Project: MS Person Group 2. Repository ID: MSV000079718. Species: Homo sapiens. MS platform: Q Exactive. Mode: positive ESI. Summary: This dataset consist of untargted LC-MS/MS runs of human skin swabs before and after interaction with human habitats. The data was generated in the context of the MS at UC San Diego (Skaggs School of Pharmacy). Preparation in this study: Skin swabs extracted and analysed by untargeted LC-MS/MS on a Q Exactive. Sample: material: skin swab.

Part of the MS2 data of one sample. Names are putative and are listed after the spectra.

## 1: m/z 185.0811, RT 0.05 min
# very strong (> 50 %)
153.0547 [C8H9O3+ (loss of CH4O)]; 170.0574 [C8H10O4+•]
# strong (20–50 %)
125.0600 [C7H9O2+ (loss of C2H4O2)]; 154.0625 [C8H10O3+•]; 185.0810 [C9H13O4+ precursor]
# medium (5–20 %)
81.0713; 83.0862 [C6H11+]; 88.0221; 97.0663; 97.1026; 107.0862 [C8H11+ (loss of CH2O4)]; 110.0375; 121.1030; 153.0203; 155.0346 [C7H7O4+ (loss of C2H6)]; 157.0519; 169.0521; 171.0629
# weak (≤ 5 %)
85.0658; 95.0866; 111.0452; 111.0817; 121.0663; 125.0972; 126.0646; 127.0404; 139.0402; 139.1129
## 2: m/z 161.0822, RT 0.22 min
# very strong (> 50 %)
93.0452 [C5H5N2+ (loss of C3H4N2)]; 120.0559 [C6H6N3+ (loss of C2H3N)]; 161.0822 [C8H9N4+ precursor]
# strong (20–50 %)
96.0448; 121.0644 [C6H7N3+•]
# medium (5–20 %)
79.0297 [C4H3N2+ (loss of C4H6N2)]; 92.0500 [C6H6N+ (loss of C2H3N3)]; 95.0609 [C5H7N2+ (loss of C3H2N2)]; 105.0340; 107.0607 [C6H7N2+ (loss of C2H2N2)]; 108.0560 [C5H6N3+ (loss of C3H3N)]; 111.0556; 119.0606 [C7H7N2+ (loss of CH2N2)]; 134.0713 [C7H8N3+ (loss of HCN)]; 136.0505
# weak (≤ 5 %)
78.0344; 79.0423; 80.0500; 81.0452; 94.0406; 94.0478; 94.0540; 105.0446; 110.0605; 122.0672; 137.0587; 144.0558; 146.0583
## 3: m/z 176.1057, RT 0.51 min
# very strong (> 50 %)
160.0757 [C10H10NO+ (loss of CH4)]
# medium (5–20 %)
97.0652 [C6H9O+ (loss of C5H5N)]; 113.0714; 114.0916; 115.0759; 119.0495 [C8H7O+ (loss of C3H7N)]; 128.9512; 131.9742; 153.9372; 159.0789
# weak (≤ 5 %)
87.0454; 91.0557; 99.0446; 111.0821; 113.9651; 115.0880; 116.0720; 121.0663; 135.9276; 139.0768; 141.0563; 146.9630; 149.0601; 149.9866; 154.9432; 161.0814; 172.9543; 176.1090 [C11H14NO+ precursor]

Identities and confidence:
1 (185.0811): Ion C9H13O4+, likely [M+H]+ of C9H12O4; structure open.
2 (161.0822): Composition C8H9N4+; not identified further.
3 (176.1057): Composition C11H14NO+; not identified further. (p = 0.92)
